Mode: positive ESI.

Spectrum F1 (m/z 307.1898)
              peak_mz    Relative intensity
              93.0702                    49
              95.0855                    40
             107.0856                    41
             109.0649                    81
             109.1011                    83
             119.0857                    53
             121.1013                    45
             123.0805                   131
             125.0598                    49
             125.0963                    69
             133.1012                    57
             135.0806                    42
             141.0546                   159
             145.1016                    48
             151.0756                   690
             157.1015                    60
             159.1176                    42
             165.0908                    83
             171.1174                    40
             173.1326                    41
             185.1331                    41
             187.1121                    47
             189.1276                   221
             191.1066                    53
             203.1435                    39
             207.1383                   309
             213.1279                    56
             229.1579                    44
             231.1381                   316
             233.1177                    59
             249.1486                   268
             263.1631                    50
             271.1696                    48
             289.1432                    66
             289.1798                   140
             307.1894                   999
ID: Composition C18H27O4+; not identified further. Confidence 1.00. Observed at 431 s.
Annotated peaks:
- 93.0702 C7H9+
- 95.0855 C7H11+
- 107.0856 C8H11+
- 109.0649 C7H9O+
- 109.1011 C8H13+
- 119.0857 C9H11+
- 121.1013 C9H13+
- 123.0805 C8H11O+
- 125.0598 C7H9O2+
- 125.0963 C8H13O+
- 133.1012 C10H13+
- 135.0806 C9H11O+
- 141.0546 C7H9O3+
- 145.1016 C11H13+
- 151.0756 C9H11O2+
- 157.1015 C12H13+
- 159.1176 C12H15+
- 165.0908 C10H13O2+
- 171.1174 C13H15+
- 173.1326 C13H17+
- 185.1331 C14H17+
- 187.1121 C13H15O+
- 189.1276 C13H17O+
- 191.1066 C12H15O2+
- 203.1435 C14H19O+
- 207.1383 C13H19O2+
- 213.1279 C15H17O+
- 231.1381 C15H19O2+
- 233.1177 C14H17O3+
- 249.1486 C15H21O3+
- 271.1696 C18H23O2+
- 289.1798 C18H25O3+
- 307.1894 precursor

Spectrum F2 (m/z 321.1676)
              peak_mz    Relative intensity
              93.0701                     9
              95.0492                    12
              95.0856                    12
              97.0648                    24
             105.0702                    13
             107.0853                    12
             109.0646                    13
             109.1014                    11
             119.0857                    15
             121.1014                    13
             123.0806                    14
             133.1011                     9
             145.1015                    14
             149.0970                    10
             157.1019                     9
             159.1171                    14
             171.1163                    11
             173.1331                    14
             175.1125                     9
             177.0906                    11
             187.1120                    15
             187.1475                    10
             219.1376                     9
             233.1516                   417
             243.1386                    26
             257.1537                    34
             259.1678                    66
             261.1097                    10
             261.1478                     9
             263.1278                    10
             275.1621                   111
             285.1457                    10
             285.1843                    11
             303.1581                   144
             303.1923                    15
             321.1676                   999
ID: Ion C16H26NaO5+, likely [M+Na]+ of C16H26O5; structure open. Confidence 0.95. Observed at 434 s.
Chance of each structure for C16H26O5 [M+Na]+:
- CC1CCC2(C)C(C)C(O)OC3OC4(C)CCC1C32OO4, p=0.13
- CC1CCC2C(C)C(O)OC3OC4(C)CCC1C32COO4, p=0.07
- CC1CCC2C(C)C(O)OC3OC4(C)CCCC1C32OO4, p=0.03
- none of these, p=0.77
Annotated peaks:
- 97.0648 C6H9O+
- 233.1516 C13H22NaO2+
- 243.1386 C16H19O2+
- 259.1678 C15H24NaO2+
- 275.1621 C15H24NaO3+
- 303.1581 C16H24NaO4+
- 321.1676 precursor

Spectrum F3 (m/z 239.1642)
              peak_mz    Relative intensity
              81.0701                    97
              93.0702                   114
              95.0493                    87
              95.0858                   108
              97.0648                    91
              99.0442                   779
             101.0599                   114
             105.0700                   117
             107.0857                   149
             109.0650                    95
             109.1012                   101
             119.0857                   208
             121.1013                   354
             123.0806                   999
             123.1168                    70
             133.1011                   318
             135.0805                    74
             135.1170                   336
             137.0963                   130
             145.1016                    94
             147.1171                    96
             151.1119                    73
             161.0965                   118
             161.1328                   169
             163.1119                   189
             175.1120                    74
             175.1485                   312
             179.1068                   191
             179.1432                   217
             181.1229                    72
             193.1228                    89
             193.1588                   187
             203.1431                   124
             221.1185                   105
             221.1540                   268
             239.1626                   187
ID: Composition C14H23O3+; not identified further. Confidence 1.00. Observed at 433 s.
Annotated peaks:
- 81.0701 C6H9+
- 93.0702 C7H9+
- 95.0493 C6H7O+
- 95.0858 C7H11+
- 97.0648 C6H9O+
- 99.0442 C5H7O2+
- 101.0599 C5H9O2+
- 105.0700 C8H9+
- 107.0857 C8H11+
- 109.0650 C7H9O+
- 109.1012 C8H13+
- 119.0857 C9H11+
- 121.1013 C9H13+
- 123.0806 C8H11O+
- 123.1168 C9H15+
- 133.1011 C10H13+
- 135.0805 C9H11O+
- 135.1170 C10H15+
- 137.0963 C9H13O+
- 145.1016 C11H13+
- 147.1171 C11H15+
- 151.1119 C10H15O+
- 161.0965 C11H13O+
- 161.1328 C12H17+
- 163.1119 C11H15O+
- 175.1120 C12H15O+
- 175.1485 C13H19+
- 179.1068 C11H15O2+
- 179.1432 C12H19O+
- 181.1229 C11H17O2+
- 193.1228 C12H17O2+
- 193.1588 C13H21O+
- 203.1431 C14H19O+
- 221.1540 C14H21O2+
- 239.1626 precursor

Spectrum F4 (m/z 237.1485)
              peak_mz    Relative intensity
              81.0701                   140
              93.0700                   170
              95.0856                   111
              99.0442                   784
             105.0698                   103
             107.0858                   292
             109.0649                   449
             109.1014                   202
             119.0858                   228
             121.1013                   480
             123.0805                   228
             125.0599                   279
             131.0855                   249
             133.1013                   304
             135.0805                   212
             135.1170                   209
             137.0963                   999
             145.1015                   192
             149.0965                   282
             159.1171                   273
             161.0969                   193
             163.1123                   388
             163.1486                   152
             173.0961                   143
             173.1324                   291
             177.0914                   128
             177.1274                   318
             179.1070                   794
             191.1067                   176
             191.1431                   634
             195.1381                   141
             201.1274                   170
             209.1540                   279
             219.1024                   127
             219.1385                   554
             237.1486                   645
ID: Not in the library, but it fragments like Eremofortin B (CC(C)=C1CC2(C)C(=CC1=O)C1OC1C(O)C2C) offset by -12.0000 = -C. So [M+H]+ of C14H20O3. The scaffold is a hypothesis. Observed at 436 s.
Annotated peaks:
- 81.0701 C6H9+
- 93.0700 C7H9+
- 95.0856 C7H11+
- 105.0698 C8H9+
- 107.0858 C8H11+
- 109.0649 C7H9O+
- 109.1014 C8H13+
- 119.0858 C9H11+
- 121.1013 C9H13+
- 123.0805 C8H11O+
- 125.0599 C7H9O2+
- 131.0855 C10H11+
- 133.1013 C10H13+
- 135.0805 C9H11O+
- 135.1170 C10H15+
- 137.0963 C9H13O+
- 145.1015 C11H13+
- 149.0965 C10H13O+
- 159.1171 C12H15+
- 161.0969 C11H13O+
- 163.1123 C11H15O+
- 163.1486 C12H19+
- 173.0961 C12H13O+
- 173.1324 C13H17+
- 177.0914 C11H13O2+
- 177.1274 C12H17O+
- 179.1070 C11H15O2+
- 191.1067 C12H15O2+
- 191.1431 C13H19O+
- 201.1274 C14H17O+
- 209.1540 C13H21O2+
- 219.1385 C14H19O2+
- 237.1486 precursor

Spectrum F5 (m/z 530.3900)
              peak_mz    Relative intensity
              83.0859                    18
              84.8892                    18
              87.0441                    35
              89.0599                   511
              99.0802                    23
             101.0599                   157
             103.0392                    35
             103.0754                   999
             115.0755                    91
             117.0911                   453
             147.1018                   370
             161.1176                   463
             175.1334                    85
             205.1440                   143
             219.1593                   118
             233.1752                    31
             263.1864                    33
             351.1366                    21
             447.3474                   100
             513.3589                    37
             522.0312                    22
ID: Ion C25H56NO10+, likely [M+NH4]+ of C25H52O10; structure open. Likely class: Organooxygen compounds. Confidence 0.95. Observed at 431 s.
Chance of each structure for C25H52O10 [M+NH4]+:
- CC(CO)OCC(C)OCC(C)OCC(C)OCC(C)OCC(C)OCC(C)OCCOCCO (in silico), p=0.13
- none of these, p=0.87
Annotated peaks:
- 89.0599 C4H9O2+
- 101.0599 C5H9O2+
- 103.0754 C5H11O2+
- 115.0755 C6H11O2+
- 117.0911 C6H13O2+
- 147.1018 C7H15O3+
- 161.1176 C8H17O3+
- 175.1334 C9H19O3+
- 205.1440 C10H21O4+
- 219.1593 C11H23O4+

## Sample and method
Source: Pseudo-nitzschia multiseries
MS platform: Q-Exactive
Preparation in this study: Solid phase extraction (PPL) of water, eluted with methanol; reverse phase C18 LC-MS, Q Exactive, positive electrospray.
Material: culture dissolved organic matter
Extract: filtered (DOM)
Dataset: Pseudonitzschia Metabolomes
